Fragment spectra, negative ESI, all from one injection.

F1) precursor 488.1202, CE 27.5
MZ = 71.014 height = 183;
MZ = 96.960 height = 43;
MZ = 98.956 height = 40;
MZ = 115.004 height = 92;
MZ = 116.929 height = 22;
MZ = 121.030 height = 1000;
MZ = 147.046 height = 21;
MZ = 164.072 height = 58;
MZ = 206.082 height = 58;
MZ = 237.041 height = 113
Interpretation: Best formula C23H23NO11 as [M-H]-; not identified further.
Peak formulas, by exact mass: 71.014: C3H3O2-; 115.004: C4H3O4-; 121.030: C7H5O2-; 164.072: C9H10NO2-; 206.082: C11H12NO3-; 237.041: C11H9O6-

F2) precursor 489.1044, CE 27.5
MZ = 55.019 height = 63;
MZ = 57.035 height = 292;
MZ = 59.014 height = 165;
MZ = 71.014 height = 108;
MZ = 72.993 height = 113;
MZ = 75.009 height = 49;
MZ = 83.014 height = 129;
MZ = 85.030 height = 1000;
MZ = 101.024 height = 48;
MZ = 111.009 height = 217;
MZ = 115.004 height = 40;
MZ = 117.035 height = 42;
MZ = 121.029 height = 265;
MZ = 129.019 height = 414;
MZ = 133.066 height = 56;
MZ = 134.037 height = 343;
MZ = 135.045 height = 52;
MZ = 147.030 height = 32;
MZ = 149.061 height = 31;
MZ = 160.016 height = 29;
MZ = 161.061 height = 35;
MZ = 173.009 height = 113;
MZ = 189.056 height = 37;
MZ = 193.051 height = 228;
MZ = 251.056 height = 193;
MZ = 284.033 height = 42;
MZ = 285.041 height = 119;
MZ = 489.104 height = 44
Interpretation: C23H21O12-; most likely C23H22O12 as [M-H]-. No structure assigned.
Peak formulas, by exact mass: 55.019: C3H3O-; 57.035: C3H5O-; 59.014: C2H3O2-; 71.014: C3H3O2-; 72.993: C2HO3-; 75.009: C2H3O3-; 83.014: C4H3O2-; 85.030: C4H5O2-; 101.024: C4H5O3-; 111.009: C5H3O3-; 115.004: C4H3O4-; 117.035: C8H5O-; 121.029: C7H5O2-; 129.019: C5H5O4-; 133.066: C9H9O-; 134.037: C8H6O2-•; 135.045: C8H7O2-; 173.009: C6H5O6-; 193.051: C10H9O4-; 251.056: C12H11O6-; 285.041: C15H9O6-; 489.104: C23H21O12- (precursor)

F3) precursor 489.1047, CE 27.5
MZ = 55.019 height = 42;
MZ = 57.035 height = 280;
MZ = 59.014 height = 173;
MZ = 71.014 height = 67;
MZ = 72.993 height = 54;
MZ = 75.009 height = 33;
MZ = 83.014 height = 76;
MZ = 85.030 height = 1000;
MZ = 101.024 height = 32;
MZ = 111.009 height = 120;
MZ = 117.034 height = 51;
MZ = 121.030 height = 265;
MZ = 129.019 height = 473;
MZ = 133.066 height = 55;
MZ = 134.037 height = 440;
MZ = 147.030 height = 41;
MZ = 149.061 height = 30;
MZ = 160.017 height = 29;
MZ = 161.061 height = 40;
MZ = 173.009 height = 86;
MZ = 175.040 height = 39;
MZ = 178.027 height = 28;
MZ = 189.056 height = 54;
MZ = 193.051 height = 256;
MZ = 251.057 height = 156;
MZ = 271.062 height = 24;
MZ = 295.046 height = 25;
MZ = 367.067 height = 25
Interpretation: C23H21O12-; most likely C23H22O12 as [M-H]-. No structure assigned.
Peak formulas, by exact mass: 55.019: C3H3O-; 57.035: C3H5O-; 59.014: C2H3O2-; 71.014: C3H3O2-; 72.993: C2HO3-; 83.014: C4H3O2-; 85.030: C4H5O2-; 111.009: C5H3O3-; 117.034: C8H5O-; 121.030: C7H5O2-; 129.019: C5H5O4-; 133.066: C9H9O-; 134.037: C8H6O2-•; 147.030: C5H7O5-; 161.061: C10H9O2-; 173.009: C6H5O6-; 189.056: C11H9O3-; 193.051: C10H9O4-; 251.057: C12H11O6-

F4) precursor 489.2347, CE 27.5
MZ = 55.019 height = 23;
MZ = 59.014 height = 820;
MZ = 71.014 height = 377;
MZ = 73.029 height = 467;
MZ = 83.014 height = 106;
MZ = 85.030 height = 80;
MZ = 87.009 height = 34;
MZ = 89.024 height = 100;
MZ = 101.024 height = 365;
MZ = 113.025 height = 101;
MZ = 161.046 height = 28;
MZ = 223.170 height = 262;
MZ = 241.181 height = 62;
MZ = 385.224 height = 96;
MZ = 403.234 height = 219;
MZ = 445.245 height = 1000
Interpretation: Tentative composition C23H37O11-.
Peak formulas, by exact mass: 59.014: C2H3O2-; 71.014: C3H3O2-; 73.029: C3H5O2-; 83.014: C4H3O2-; 85.030: C4H5O2-; 89.024: C3H5O3-; 101.024: C4H5O3-; 113.025: C5H5O3-; 223.170: C14H23O2-; 241.181: C14H25O3-; 385.224: C20H33O7- loss of C3H4O4; 403.234: C20H35O8- loss of C3H2O3; 445.245: C22H37O9- loss of CO2

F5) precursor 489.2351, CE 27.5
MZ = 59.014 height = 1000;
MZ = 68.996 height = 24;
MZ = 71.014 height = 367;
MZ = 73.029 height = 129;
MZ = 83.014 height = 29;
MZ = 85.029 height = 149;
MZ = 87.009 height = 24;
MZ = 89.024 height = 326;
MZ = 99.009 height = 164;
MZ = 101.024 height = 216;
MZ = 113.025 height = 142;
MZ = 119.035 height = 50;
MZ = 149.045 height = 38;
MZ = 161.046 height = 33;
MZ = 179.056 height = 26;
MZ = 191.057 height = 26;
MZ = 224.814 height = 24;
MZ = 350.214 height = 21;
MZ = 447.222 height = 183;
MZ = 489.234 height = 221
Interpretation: C23H37O11-; most likely C23H38O11 as [M-H]-. No structure assigned.
Peak formulas, by exact mass: 59.014: C2H3O2-; 71.014: C3H3O2-; 73.029: C3H5O2-; 85.029: C4H5O2-; 89.024: C3H5O3-; 99.009: C4H3O3-; 101.024: C4H5O3-; 113.025: C5H5O3-; 119.035: C4H7O4-; 447.222: C21H35O10- loss of C2H2O; 489.234: C23H37O11- (precursor)

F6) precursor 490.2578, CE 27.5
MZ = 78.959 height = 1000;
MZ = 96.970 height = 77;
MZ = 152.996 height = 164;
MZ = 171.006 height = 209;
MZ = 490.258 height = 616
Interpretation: C23H41NO8P-; most likely C23H42NO8P as [M-H]-. No structure assigned. Class: Glycerophospholipids.
Peak formulas, by exact mass: 78.959: O3P-; 96.970: H2O4P-; 152.996: C3H6O5P-; 171.006: C3H8O6P-; 490.258: C23H41NO8P- (precursor)

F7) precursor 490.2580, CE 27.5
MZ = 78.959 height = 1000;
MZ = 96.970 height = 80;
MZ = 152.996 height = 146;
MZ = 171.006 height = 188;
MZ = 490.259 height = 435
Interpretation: C23H41NO8P-; most likely C23H42NO8P as [M-H]-. No structure assigned. Class: Glycerophospholipids.
Peak formulas, by exact mass: 78.959: O3P-; 96.970: H2O4P-; 152.996: C3H6O5P-; 171.006: C3H8O6P-; 490.259: C23H41NO8P- (precursor)

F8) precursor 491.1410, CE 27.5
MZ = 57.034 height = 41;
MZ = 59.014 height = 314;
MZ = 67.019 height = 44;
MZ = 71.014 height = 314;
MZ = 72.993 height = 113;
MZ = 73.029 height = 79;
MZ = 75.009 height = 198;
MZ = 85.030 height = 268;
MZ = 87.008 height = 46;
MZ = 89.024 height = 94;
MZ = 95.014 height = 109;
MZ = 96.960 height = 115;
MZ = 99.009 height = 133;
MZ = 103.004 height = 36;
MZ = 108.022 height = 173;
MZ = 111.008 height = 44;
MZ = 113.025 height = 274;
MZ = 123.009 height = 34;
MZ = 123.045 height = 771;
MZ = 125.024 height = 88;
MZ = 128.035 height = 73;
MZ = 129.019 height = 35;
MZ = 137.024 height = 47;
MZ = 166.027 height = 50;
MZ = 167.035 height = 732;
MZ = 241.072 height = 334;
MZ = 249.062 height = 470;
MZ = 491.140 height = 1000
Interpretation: The ion is C20H27O14-.
Peak formulas, by exact mass: 57.034: C3H5O-; 59.014: C2H3O2-; 67.019: C4H3O-; 71.014: C3H3O2-; 72.993: C2HO3-; 73.029: C3H5O2-; 75.009: C2H3O3-; 85.030: C4H5O2-; 87.008: C3H3O3-; 89.024: C3H5O3-; 95.014: C5H3O2-; 99.009: C4H3O3-; 103.004: C3H3O4-; 108.022: C6H4O2-•; 111.008: C5H3O3-; 113.025: C5H5O3-; 123.045: C7H7O2-; 125.024: C6H5O3-; 129.019: C5H5O4-; 137.024: C7H5O3-; 167.035: C8H7O4-; 241.072: C11H13O6-; 249.062: C9H13O8-; 491.140: C20H27O14- (precursor)

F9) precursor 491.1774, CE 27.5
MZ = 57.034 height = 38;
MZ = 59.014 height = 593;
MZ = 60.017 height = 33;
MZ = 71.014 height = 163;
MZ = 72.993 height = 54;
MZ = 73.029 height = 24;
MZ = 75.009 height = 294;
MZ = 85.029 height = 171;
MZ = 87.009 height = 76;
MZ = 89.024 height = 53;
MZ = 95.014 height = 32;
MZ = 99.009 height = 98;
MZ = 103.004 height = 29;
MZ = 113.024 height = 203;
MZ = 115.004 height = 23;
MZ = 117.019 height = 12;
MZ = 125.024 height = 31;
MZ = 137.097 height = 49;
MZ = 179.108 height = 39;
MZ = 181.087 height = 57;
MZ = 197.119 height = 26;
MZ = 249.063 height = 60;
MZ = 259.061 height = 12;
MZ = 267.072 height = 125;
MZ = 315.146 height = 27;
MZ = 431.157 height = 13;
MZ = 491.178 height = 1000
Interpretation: The ion is C21H31O13-.
Peak formulas, by exact mass: 57.034: C3H5O-; 59.014: C2H3O2-; 71.014: C3H3O2-; 72.993: C2HO3-; 73.029: C3H5O2-; 75.009: C2H3O3-; 85.029: C4H5O2-; 87.009: C3H3O3-; 89.024: C3H5O3-; 95.014: C5H3O2-; 99.009: C4H3O3-; 103.004: C3H3O4-; 113.024: C5H5O3-; 125.024: C6H5O3-; 137.097: C9H13O-; 179.108: C11H15O2-; 181.087: C10H13O3-; 197.119: C11H17O3-; 267.072: C9H15O9-; 315.146: C15H23O7- loss of C6H8O6; 491.178: C21H31O13- (precursor)

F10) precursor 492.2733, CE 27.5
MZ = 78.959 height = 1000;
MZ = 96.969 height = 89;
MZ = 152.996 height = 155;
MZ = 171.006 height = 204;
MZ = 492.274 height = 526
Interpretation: C23H43NO8P-; most likely C23H44NO8P as [M-H]-. No structure assigned. Class: Glycerophospholipids.
Peak formulas, by exact mass: 78.959: O3P-; 96.969: H2O4P-; 152.996: C3H6O5P-; 171.006: C3H8O6P-; 492.274: C23H43NO8P- (precursor)

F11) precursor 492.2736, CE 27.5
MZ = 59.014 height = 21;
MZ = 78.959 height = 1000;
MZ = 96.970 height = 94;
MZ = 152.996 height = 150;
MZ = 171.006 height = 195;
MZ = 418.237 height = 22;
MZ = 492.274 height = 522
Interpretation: C23H43NO8P-; most likely C23H44NO8P as [M-H]-. No structure assigned. Class: Glycerophospholipids.
Peak formulas, by exact mass: 78.959: O3P-; 96.970: H2O4P-; 152.996: C3H6O5P-; 171.006: C3H8O6P-; 492.274: C23H43NO8P- (precursor)

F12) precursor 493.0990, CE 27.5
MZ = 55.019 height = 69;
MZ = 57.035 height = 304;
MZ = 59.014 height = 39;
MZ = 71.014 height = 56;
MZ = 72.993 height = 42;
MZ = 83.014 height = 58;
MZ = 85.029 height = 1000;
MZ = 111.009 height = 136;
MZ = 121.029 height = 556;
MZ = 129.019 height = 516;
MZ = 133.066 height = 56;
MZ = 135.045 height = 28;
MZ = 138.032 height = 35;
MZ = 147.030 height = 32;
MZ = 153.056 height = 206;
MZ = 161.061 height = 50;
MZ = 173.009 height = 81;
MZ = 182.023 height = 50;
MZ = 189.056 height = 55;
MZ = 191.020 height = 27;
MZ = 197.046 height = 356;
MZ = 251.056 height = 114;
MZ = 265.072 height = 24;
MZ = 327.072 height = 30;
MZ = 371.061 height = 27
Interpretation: C22H21O13-; most likely C22H22O13 as [M-H]-. No structure assigned.
Peak formulas, by exact mass: 55.019: C3H3O-; 57.035: C3H5O-; 71.014: C3H3O2-; 72.993: C2HO3-; 83.014: C4H3O2-; 85.029: C4H5O2-; 111.009: C5H3O3-; 121.029: C7H5O2-; 129.019: C5H5O4-; 133.066: C9H9O-; 153.056: C8H9O3-; 161.061: C10H9O2-; 173.009: C6H5O6-; 189.056: C11H9O3-; 197.046: C9H9O5-; 251.056: C12H11O6-

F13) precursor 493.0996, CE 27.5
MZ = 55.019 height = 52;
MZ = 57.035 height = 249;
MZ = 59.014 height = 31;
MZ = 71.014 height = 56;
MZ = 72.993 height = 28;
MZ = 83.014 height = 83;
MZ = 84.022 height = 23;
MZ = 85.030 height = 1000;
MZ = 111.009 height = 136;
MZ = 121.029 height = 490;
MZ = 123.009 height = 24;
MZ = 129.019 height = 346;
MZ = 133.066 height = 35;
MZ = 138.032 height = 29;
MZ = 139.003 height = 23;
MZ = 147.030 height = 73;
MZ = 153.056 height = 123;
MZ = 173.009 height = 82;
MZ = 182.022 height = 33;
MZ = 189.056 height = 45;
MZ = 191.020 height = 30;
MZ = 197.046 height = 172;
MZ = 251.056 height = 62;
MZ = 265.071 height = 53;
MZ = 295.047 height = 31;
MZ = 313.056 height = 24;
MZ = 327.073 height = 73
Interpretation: C22H21O13-; most likely C22H22O13 as [M-H]-. No structure assigned.
Peak formulas, by exact mass: 55.019: C3H3O-; 57.035: C3H5O-; 71.014: C3H3O2-; 83.014: C4H3O2-; 85.030: C4H5O2-; 111.009: C5H3O3-; 121.029: C7H5O2-; 129.019: C5H5O4-; 147.030: C5H7O5-; 153.056: C8H9O3-; 173.009: C6H5O6-; 189.056: C11H9O3-; 197.046: C9H9O5-; 251.056: C12H11O6-; 265.071: C13H13O6-; 327.073: C14H15O9- loss of C8H6O4

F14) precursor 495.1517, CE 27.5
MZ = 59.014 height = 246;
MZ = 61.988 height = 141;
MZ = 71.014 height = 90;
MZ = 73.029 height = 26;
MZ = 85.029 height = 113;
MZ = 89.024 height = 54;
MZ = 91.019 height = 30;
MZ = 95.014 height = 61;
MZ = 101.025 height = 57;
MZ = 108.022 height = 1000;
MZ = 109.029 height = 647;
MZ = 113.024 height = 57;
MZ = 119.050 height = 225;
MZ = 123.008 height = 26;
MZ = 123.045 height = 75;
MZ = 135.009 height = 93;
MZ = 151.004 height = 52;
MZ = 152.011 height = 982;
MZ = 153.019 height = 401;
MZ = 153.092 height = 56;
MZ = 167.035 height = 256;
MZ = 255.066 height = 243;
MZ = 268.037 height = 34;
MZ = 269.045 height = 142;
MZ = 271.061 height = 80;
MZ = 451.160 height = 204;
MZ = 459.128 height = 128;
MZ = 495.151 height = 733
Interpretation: The ion is C23H27O12-.
Peak formulas, by exact mass: 59.014: C2H3O2-; 71.014: C3H3O2-; 85.029: C4H5O2-; 89.024: C3H5O3-; 95.014: C5H3O2-; 101.025: C4H5O3-; 108.022: C6H4O2-•; 109.029: C6H5O2-; 113.024: C5H5O3-; 119.050: C8H7O-; 123.045: C7H7O2-; 152.011: C7H4O4-•; 153.019: C7H5O4-; 153.092: C9H13O2-; 167.035: C8H7O4-; 255.066: C15H11O4-; 269.045: C15H9O5-; 271.061: C15H11O5-; 451.160: C22H27O10- loss of CO2; 459.128: C23H23O10- loss of 2 H2O; 495.151: C23H27O12- (precursor)

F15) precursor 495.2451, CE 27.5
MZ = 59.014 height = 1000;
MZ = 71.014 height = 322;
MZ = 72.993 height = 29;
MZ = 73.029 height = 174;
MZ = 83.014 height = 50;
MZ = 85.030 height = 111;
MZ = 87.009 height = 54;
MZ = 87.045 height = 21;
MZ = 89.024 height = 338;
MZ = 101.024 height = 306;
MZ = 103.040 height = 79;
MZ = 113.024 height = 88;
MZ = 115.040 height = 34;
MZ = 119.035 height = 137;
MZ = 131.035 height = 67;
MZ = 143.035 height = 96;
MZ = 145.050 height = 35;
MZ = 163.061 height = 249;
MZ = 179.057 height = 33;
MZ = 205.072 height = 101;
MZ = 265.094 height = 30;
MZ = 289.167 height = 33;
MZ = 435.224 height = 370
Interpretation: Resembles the [M+HCOO]- spectrum of 7-Hydroxy-3,7-dimethyl-3-octen-1-yl 6-O-(6-deoxy-alpha-L-mannopyranosyl)-beta-D-glucopyranoside (CC(=CCCC(C)(C)O)CCOC1OC(COC2OC(C)C(O)C(O)C2O)C(O)C(O)C1O, m/z 525.2553); the precursor differs by -CH2O. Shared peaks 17, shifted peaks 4. So [M+HCOO]- of C21H38O10. The link is tentative. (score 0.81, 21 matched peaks).
Peak formulas, by exact mass: 59.014: C2H3O2-; 71.014: C3H3O2-; 72.993: C2HO3-; 73.029: C3H5O2-; 83.014: C4H3O2-; 85.030: C4H5O2-; 87.009: C3H3O3-; 87.045: C4H7O2-; 89.024: C3H5O3-; 101.024: C4H5O3-; 103.040: C4H7O3-; 113.024: C5H5O3-; 115.040: C5H7O3-; 119.035: C4H7O4-; 131.035: C5H7O4-; 143.035: C6H7O4-; 145.050: C6H9O4-; 163.061: C6H11O5-; 205.072: C8H13O6-

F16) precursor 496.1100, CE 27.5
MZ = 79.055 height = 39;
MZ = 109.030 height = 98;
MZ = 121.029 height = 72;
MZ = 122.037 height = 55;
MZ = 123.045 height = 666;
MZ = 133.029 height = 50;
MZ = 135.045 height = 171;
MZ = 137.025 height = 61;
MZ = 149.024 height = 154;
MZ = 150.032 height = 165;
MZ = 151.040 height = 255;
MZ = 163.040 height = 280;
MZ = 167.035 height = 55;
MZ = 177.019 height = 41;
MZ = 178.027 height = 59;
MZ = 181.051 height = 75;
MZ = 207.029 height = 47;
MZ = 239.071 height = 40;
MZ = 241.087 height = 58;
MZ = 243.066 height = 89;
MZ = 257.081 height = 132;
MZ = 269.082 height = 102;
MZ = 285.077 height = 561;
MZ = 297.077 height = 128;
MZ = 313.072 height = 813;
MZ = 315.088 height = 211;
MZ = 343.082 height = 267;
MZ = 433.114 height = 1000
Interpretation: C21H22NO13- fits the precursor and fragments; [M-H]- of C21H23NO13. Structure not assigned.
Peak formulas, by exact mass: 109.030: C6H5O2-; 121.029: C7H5O2-; 123.045: C7H7O2-; 133.029: C8H5O2-; 135.045: C8H7O2-; 137.025: C7H5O3-; 149.024: C8H5O3-; 150.032: C8H6O3-•; 151.040: C8H7O3-; 163.040: C9H7O3-; 167.035: C8H7O4-; 177.019: C9H5O4-; 181.051: C9H9O4-; 207.029: C10H7O5-; 239.071: C15H11O3-; 241.087: C15H13O3-; 243.066: C14H11O4-; 257.081: C15H13O4-; 269.082: C16H13O4-; 285.077: C16H13O5-; 297.077: C17H13O5- loss of C4H9NO8; 313.072: C17H13O6- loss of C4H9NO7; 315.088: C17H15O6- loss of C4H7NO7; 343.082: C18H15O7- loss of C3H7NO6

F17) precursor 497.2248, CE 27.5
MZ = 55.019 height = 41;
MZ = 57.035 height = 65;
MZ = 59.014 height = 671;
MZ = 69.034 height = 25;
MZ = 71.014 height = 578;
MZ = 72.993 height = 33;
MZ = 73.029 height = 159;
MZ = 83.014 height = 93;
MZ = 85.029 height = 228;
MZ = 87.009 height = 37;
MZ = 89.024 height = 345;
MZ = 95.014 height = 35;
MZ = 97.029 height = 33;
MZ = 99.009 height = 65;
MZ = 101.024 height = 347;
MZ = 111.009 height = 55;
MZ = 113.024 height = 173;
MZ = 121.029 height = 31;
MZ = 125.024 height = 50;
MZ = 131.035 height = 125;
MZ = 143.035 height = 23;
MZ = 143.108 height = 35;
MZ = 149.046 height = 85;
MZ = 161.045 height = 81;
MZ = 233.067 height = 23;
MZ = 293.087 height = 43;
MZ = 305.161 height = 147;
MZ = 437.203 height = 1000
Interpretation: Level 3: related to the [M+HCOO]- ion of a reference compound, CC12CCC(C(OC3OC(COC4OCC(O)(CO)C4O)C(O)C(O)C3O)C1)C(C)(C)O2, with -C (-12.0000 Da). 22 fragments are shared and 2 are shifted. Ion C21H37O13-, neutral C20H36O11. The formula is firmer than the structure. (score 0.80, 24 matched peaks).
Peak formulas, by exact mass: 55.019: C3H3O-; 57.035: C3H5O-; 59.014: C2H3O2-; 69.034: C4H5O-; 71.014: C3H3O2-; 72.993: C2HO3-; 73.029: C3H5O2-; 83.014: C4H3O2-; 85.029: C4H5O2-; 87.009: C3H3O3-; 89.024: C3H5O3-; 95.014: C5H3O2-; 97.029: C5H5O2-; 99.009: C4H3O3-; 101.024: C4H5O3-; 111.009: C5H3O3-; 113.024: C5H5O3-; 125.024: C6H5O3-; 131.035: C5H7O4-; 143.035: C6H7O4-; 149.046: C5H9O5-; 161.045: C6H9O5-

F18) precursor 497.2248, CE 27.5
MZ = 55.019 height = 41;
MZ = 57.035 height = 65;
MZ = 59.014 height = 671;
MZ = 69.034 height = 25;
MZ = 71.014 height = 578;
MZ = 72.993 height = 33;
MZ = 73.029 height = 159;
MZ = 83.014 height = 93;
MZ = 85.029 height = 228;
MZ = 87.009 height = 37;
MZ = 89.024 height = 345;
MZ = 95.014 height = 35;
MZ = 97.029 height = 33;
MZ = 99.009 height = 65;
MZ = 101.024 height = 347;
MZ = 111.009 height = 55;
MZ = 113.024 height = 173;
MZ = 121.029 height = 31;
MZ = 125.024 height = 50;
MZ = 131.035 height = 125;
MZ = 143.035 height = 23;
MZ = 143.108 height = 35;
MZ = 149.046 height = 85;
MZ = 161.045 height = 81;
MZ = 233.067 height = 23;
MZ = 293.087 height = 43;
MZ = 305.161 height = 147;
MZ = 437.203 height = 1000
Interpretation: Level 3: related to the [M+HCOO]- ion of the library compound, CC12CCC(C(OC3OC(COC4OCC(O)(CO)C4O)C(O)C(O)C3O)C1)C(C)(C)O2, with -C (-12.0000 Da). (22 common, 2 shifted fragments) Formula C20H36O11, [M+HCOO]-. The formula is firmer than the structure. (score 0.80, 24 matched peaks).
Peak formulas, by exact mass: 55.019: C3H3O-; 57.035: C3H5O-; 59.014: C2H3O2-; 69.034: C4H5O-; 71.014: C3H3O2-; 72.993: C2HO3-; 73.029: C3H5O2-; 83.014: C4H3O2-; 85.029: C4H5O2-; 87.009: C3H3O3-; 89.024: C3H5O3-; 95.014: C5H3O2-; 97.029: C5H5O2-; 99.009: C4H3O3-; 101.024: C4H5O3-; 111.009: C5H3O3-; 113.024: C5H5O3-; 125.024: C6H5O3-; 131.035: C5H7O4-; 143.035: C6H7O4-; 149.046: C5H9O5-; 161.045: C6H9O5-

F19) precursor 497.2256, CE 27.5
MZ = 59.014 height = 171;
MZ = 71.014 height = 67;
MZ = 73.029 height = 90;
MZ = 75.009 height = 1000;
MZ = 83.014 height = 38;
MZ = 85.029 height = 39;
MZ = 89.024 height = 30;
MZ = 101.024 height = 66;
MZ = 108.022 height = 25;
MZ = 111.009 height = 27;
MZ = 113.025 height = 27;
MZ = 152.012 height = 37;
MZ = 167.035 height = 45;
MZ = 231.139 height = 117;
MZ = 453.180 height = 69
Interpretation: Tentative composition C21H37O13-.
Peak formulas, by exact mass: 59.014: C2H3O2-; 71.014: C3H3O2-; 73.029: C3H5O2-; 75.009: C2H3O3-; 101.024: C4H5O3-; 167.035: C8H7O4-; 231.139: C15H19O2-

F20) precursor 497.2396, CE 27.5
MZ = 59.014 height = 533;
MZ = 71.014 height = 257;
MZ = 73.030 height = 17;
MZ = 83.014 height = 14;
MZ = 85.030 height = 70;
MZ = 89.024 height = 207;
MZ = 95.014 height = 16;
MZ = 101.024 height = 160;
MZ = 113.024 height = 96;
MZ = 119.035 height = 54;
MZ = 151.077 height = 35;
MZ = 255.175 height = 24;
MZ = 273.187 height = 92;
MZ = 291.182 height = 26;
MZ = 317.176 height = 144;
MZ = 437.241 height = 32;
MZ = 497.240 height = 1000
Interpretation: C25H37O10-; most likely C25H38O10 as [M-H]-. No structure assigned.
Peak formulas, by exact mass: 59.014: C2H3O2-; 71.014: C3H3O2-; 85.030: C4H5O2-; 89.024: C3H5O3-; 101.024: C4H5O3-; 113.024: C5H5O3-; 119.035: C4H7O4-; 151.077: C9H11O2-; 255.175: C18H23O-; 273.187: C18H25O2-; 291.182: C14H27O6-; 317.176: C19H25O4- loss of C6H12O6; 497.240: C25H37O10- (precursor)

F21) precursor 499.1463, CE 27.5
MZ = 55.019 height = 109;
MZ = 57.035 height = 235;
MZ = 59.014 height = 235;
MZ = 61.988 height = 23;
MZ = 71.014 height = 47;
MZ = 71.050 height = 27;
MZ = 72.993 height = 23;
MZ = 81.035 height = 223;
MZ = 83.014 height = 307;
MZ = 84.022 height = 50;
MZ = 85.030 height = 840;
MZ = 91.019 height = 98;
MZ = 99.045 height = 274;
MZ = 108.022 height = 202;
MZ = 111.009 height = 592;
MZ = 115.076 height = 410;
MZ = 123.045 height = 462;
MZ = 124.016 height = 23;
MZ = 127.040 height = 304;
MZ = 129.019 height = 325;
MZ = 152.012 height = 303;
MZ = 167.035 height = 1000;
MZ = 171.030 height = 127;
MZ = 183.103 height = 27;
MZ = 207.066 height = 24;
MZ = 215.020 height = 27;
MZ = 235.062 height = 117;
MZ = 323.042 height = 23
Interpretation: C22H27O13-; most likely C22H28O13 as [M-H]-. No structure assigned.
Peak formulas, by exact mass: 55.019: C3H3O-; 57.035: C3H5O-; 59.014: C2H3O2-; 71.014: C3H3O2-; 81.035: C5H5O-; 83.014: C4H3O2-; 85.030: C4H5O2-; 99.045: C5H7O2-; 108.022: C6H4O2-•; 111.009: C5H3O3-; 115.076: C6H11O2-; 123.045: C7H7O2-; 127.040: C6H7O3-; 129.019: C5H5O4-; 152.012: C7H4O4-•; 167.035: C8H7O4-; 171.030: C7H7O5-; 235.062: C12H11O5-

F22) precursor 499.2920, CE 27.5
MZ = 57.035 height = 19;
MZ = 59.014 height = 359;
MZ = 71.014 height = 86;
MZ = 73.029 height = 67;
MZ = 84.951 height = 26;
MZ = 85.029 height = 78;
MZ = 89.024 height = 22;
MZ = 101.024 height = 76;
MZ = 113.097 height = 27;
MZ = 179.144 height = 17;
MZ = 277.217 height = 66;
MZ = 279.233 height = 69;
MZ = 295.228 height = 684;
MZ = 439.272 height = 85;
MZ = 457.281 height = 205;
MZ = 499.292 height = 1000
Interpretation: The ion is C26H43O9-.
Peak formulas, by exact mass: 59.014: C2H3O2-; 71.014: C3H3O2-; 73.029: C3H5O2-; 85.029: C4H5O2-; 101.024: C4H5O3-; 277.217: C18H29O2-; 279.233: C18H31O2-; 295.228: C18H31O3-; 457.281: C24H41O8- loss of C2H2O; 499.292: C26H43O9- (precursor)

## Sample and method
Organism listed for the study: Glycine max
Acquired on: Q Exactive
Dataset: Reference metabolome of Glycine max, several tissues, redundant spectra removed
